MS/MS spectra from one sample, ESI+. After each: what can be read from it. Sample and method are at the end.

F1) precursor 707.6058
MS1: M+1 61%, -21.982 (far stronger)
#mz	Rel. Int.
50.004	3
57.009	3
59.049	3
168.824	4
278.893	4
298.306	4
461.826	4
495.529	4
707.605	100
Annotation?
No annotation. Retention time: 1832 s.

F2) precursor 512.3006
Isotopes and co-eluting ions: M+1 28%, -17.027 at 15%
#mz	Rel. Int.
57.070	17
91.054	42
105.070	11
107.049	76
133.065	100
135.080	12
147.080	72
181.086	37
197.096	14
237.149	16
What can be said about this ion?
Best ion formula, uncertain: C30H42NO6+. (p = 0.66). Retention time: 1994 s.
Annotated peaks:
- 57.070: C4H9+
- 91.054: C7H7+
- 105.070: C8H9+
- 107.049: C7H7O+
- 133.065: C9H9O+
- 135.080: C9H11O+
- 147.080: C10H11O+
- 181.086: C10H13O3+
- 197.096: C14H13O+
- 237.149: C14H21O3+

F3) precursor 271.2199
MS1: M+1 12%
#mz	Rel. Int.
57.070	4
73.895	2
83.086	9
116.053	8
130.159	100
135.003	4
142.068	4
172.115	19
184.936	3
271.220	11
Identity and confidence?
C15H31N2S+; most likely C15H30N2S as [M+H]+. No structure assigned. Likely class: Thioureas. (p = 0.99). Retention time: 2065 s.
Possible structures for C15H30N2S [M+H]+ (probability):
- 1,1-dibutyl-3-cyclohexylthiourea, CCCCN(CCCC)C(=S)NC1CCCCC1: 19%
- 3-cyclohexyl-1,1-bis(2-methylpropyl)thiourea, CC(C)CN(CC(C)C)C(=S)NC1CCCCC1: 15%
- none of these: 66%
Annotated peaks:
- 83.086: C6H11+
- 116.053: C5H10NS+
- 130.159: C8H20N+
- 172.115: C9H18NS+ loss of C6H13N
- 271.220: precursor

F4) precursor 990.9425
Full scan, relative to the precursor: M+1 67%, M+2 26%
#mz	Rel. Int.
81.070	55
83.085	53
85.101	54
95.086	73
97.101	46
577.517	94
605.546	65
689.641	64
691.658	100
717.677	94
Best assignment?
Lipid: TG 60:1 (C63H120O6, [M+NH4]+). Only the total of carbons and double bonds is known. Retention time: 1675 s.
Annotated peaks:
- 81.070: C6H9+
- 83.085: C6H11+
- 85.101: C6H13+
- 95.086: C7H11+
- 97.101: C7H13+
- 577.517: C37H69O4+
- 689.641: C45H85O4+
- 691.658: C45H87O4+
- 717.677: C47H89O4+

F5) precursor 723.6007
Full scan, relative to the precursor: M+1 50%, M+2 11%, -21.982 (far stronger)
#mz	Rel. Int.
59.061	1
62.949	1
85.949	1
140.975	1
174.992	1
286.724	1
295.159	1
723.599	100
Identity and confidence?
No annotation. Retention time: 2046 s.

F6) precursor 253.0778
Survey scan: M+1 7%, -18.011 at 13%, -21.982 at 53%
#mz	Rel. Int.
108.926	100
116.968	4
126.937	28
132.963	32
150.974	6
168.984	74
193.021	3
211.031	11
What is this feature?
Unknown. Retention time: 1849 s.

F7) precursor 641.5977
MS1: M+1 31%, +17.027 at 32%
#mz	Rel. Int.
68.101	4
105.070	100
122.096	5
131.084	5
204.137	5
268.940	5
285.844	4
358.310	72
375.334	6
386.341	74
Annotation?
C42H77N2O2+; most likely C42H76N2O2 as [M+H]+. No structure assigned. (p = 0.90). Retention time: 1675 s.
Possible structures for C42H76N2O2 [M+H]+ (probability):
- CCCCCCCCCCCCCCCCCC(=O)NCc1cccc(CNC(=O)CCCCCCCCCCCCCCC)c1 (in silico): 21%
- none of these: 79%
Annotated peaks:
- 105.070: C8H9+
- 122.096: C8H12N+
- 358.310: C24H40NO+
- 386.341: C26H44NO+

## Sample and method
Organism or sample type: Homo sapiens
Instrument: Thermo Q Exactive Orbitrap
Preparation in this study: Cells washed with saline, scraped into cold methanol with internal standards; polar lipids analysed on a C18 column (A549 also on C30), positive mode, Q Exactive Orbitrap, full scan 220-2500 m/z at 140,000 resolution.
Genotype: wild type
Material: lung cancer cells
Treatment: 13C3 serine tracer
Method: reversed phase C30, positive mode
Strain: A549
Time: 24 hours
Study: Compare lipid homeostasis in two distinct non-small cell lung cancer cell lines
